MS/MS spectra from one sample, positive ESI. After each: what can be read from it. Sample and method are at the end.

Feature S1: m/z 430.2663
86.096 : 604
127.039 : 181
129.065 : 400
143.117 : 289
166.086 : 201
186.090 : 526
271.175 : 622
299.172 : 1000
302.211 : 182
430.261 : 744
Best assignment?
C19H36N5O6+; most likely C19H35N5O6 as [M+H]+. No structure assigned. Estimated probability 0.94. Retention time: 128 s.
Peaks:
  86.096: C5H12N+
  127.039: C6H7O3+
  129.065: C5H9N2O2+
  143.117: C7H15N2O+
  166.086: C9H12NO2+
  186.090: C10H10N4+•
  299.172: C15H25NO5+•
  430.261: precursor

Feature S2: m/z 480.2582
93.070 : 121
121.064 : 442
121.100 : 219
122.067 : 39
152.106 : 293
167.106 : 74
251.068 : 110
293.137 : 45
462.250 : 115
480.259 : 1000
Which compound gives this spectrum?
C25H38NO8+; most likely C25H37NO8 as [M+H]+. No structure assigned. Likely class: Saccharolipids. Estimated probability 0.92. Retention time: 147 s.
Peaks:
  93.070: C7H9+
  121.064: C8H9O+
  121.100: C9H13+
  152.106: C9H14NO+
  167.106: C10H15O2+
  293.137: C16H21O5+
  480.259: precursor

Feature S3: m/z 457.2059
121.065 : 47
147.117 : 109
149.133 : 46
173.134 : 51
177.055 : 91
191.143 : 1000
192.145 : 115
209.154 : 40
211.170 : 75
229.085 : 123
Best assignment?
Composition C22H33O10+; not identified further. Estimated probability 0.94. Retention time: 197 s.
Peaks:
  121.065: C8H9O+
  147.117: C11H15+
  149.133: C11H17+
  177.055: C10H9O3+
  191.143: C13H19O+
  229.085: C14H13O3+

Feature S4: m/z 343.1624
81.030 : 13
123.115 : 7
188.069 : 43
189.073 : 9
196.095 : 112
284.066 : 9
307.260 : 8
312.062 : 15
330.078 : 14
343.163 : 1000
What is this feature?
C17H24N2NaO4+; most likely C17H24N2O4 as [M+Na]+. No structure assigned. Estimated probability 0.96. Retention time: 204 s.
Candidates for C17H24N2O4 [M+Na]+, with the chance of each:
  CC(=O)NC(CC(C)C)C(=O)NC(Cc1ccccc1)C(=O)O: 0.13
  CC(NC(=O)C(C)(C)C)C(=O)NC(Cc1ccccc1)C(=O)O: 0.04
  other: 0.83
Peaks:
  188.069: C9H11NNaO2+
  196.095: C8H15NNaO3+
  343.163: precursor

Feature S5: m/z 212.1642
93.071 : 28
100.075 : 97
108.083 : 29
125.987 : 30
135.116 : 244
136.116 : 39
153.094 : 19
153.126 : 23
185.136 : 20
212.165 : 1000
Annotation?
Composition C12H22NO2+; not identified further. Estimated probability 0.96. Retention time: 233 s.
Peaks:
  100.075: C5H10NO+
  135.116: C10H15+ (C2H7NO2 lost)
  212.165: precursor

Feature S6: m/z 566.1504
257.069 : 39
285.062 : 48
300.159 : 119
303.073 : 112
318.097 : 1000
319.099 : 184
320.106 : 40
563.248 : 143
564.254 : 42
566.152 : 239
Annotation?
Best ion formula, uncertain: C25H28NO14+. Estimated probability 0.73. Retention time: 240 s.
Peaks:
  300.159: C18H22NO3+
  303.073: C15H13NO6+•
  318.097: C16H16NO6+
  566.152: precursor

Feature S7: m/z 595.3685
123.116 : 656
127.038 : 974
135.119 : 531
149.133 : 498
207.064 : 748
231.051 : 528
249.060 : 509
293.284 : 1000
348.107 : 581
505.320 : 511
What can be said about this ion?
C29H55O12+; most likely C29H54O12 as [M+H]+. No structure assigned. Estimated probability 0.92. Retention time: 240 s.
Peaks:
  123.116: C9H15+
  127.038: C6H7O3+
  149.133: C11H17+
  207.064: C11H11O4+
  249.060: C9H13O8+
  293.284: C20H37O+

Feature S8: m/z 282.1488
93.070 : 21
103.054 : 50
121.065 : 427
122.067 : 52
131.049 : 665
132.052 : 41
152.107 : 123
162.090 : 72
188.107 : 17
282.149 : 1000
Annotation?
C18H20NO2+; most likely C18H19NO2 as [M+H]+. No structure assigned. Likely class: Cinnamic acids and derivatives. Estimated probability 0.99. Retention time: 270 s.
Candidates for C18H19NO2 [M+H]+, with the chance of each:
  CN(CCc1ccc(O)cc1)C(=O)C=Cc1ccccc1 (in silico): 0.20
  other: 0.80
Peaks:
  103.054: C8H7+
  121.065: C8H9O+
  131.049: C9H7O+
  152.107: C9H14NO+
  162.090: C10H12NO+
  282.149: precursor

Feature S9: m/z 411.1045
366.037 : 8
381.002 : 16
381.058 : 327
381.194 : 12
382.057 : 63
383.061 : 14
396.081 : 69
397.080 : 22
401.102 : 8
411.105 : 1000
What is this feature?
C20H20NaO8+; most likely C20H20O8 as [M+Na]+. No structure assigned. Estimated probability 0.97. Retention time: 273 s.
Peaks:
  381.058: C18H14NaO8+ (C2H6 lost)
  396.081: C19H17NaO8+•
  411.105: precursor

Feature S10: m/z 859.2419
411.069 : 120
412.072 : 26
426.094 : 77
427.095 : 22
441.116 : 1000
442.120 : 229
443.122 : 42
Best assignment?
Composition C42H44NaO18+; not identified further. Estimated probability 0.95. Retention time: 337 s.

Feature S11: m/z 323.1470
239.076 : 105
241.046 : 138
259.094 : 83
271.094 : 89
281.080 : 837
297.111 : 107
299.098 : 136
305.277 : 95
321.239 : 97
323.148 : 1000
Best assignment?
Unknown. Retention time: 434 s.

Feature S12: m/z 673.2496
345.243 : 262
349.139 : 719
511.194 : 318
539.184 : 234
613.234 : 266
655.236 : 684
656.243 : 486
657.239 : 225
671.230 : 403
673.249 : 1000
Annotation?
Best formula C34H39F2N2O8P as [M+H]+; not identified further. Retention time: 470 s.
Peaks:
  655.236: C34H38F2N2O7P+ (H2O lost)
  656.243: C34H39F2N2O7P+•
  673.249: precursor

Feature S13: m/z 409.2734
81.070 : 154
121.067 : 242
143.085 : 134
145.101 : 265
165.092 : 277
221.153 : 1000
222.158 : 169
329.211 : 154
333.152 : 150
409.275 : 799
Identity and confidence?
Composition C27H37O3+; not identified further. Estimated probability 0.93. Retention time: 490 s.
Peaks:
  81.070: C6H9+
  143.085: C11H11+
  145.101: C11H13+
  221.153: C14H21O2+
  329.211: C21H29O3+ (C6H8 lost)
  409.275: precursor

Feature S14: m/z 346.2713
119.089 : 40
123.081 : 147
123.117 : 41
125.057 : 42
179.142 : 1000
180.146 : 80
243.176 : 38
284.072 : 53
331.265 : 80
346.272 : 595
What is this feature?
Composition C20H37NNaO2+; not identified further. This ion alone may not settle the call. Estimated probability 0.93. Retention time: 490 s.
Peaks:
  123.081: C8H11O+
  123.117: C9H15+
  125.057: C5H10NaO2+
  179.142: C12H19O+
  346.272: precursor

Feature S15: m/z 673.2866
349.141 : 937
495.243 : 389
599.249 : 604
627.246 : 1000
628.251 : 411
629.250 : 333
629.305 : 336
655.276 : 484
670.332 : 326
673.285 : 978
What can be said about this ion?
Formula C33H40F3N6O4P ([M+H]+), rings plus double bonds: 16. No structure assigned. Retention time: 505 s.
Peaks:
  655.276: C33H39F3N6O3P+ (H2O lost)
  673.285: precursor

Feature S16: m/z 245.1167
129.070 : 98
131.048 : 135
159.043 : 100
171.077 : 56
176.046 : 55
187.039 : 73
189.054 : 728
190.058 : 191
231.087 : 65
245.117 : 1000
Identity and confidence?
Composition C15H17O3+; not identified further. Estimated probability 0.97. Retention time: 507 s.
Candidates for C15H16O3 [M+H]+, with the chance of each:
  Osthole, COc1ccc2ccc(=O)oc2c1CC=C(C)C: 0.26
  other: 0.74
Peaks:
  129.070: C10H9+
  159.043: C10H7O2+ (C5H10O lost)
  187.039: C11H7O3+ (C4H10 lost)
  189.054: C11H9O3+ (C4H8 lost)
  245.117: precursor

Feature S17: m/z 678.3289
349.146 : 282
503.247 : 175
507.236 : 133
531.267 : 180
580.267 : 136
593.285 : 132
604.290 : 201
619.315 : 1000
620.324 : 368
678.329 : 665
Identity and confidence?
Unassigned. Retention time: 580 s.

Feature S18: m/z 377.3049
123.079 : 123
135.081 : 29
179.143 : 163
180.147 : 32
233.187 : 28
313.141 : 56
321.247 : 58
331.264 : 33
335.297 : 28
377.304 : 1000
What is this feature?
Composition C24H41O3+; not identified further. Estimated probability 0.92. Retention time: 606 s.
Peaks:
  123.079: C8H11O+
  179.143: C12H19O+
  331.264: C22H35O2+ (C2H6O lost)
  377.304: precursor

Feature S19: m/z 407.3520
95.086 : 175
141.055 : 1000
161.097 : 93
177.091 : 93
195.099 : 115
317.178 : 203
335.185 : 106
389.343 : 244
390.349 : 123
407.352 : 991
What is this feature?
Composition C26H47O3+; not identified further. Estimated probability 0.95. Retention time: 717 s.
Candidates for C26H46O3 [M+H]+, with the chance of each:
  3-[(E)-docos-1-enyl]oxolane-2,5-dione, CCCCCCCCCCCCCCCCCCCCC=CC1CC(=O)OC1=O: 0.20
  3-[(E)-docos-10-enyl]oxolane-2,5-dione, CCCCCCCCCCCC=CCCCCCCCCCC1CC(=O)OC1=O: 0.04
  3-[(E)-docos-2-enyl]oxolane-2,5-dione, CCCCCCCCCCCCCCCCCCCC=CCC1CC(=O)OC1=O: 0.03
  other: 0.73
Peaks:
  95.086: C7H11+
  141.055: C7H9O3+
  161.097: C11H13O+
  177.091: C11H13O2+
  390.349: C26H46O2+•
  407.352: precursor

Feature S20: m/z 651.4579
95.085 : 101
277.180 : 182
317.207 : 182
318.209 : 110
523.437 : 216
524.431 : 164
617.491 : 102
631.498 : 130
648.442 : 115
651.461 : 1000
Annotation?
No annotation. Retention time: 727 s.

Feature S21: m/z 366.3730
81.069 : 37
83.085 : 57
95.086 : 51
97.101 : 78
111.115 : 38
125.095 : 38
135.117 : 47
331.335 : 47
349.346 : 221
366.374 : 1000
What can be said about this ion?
Composition C24H48NO+; not identified further. Estimated probability 1.00. Retention time: 728 s.
Peaks:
  81.069: C6H9+
  83.085: C6H11+
  95.086: C7H11+
  97.101: C7H13+
  135.117: C10H15+
  331.335: C24H43+ (H2O + NH3 lost)
  349.346: C24H45O+ (NH3 lost)
  366.374: precursor

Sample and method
Sample origin: Citrus sinensis
Acquired on: maXis 4G
Preparation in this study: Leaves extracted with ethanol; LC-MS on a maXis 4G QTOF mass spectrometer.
Sample: extract: ethanol; method: maXis 4G LC-MS; material: leaf
Dataset: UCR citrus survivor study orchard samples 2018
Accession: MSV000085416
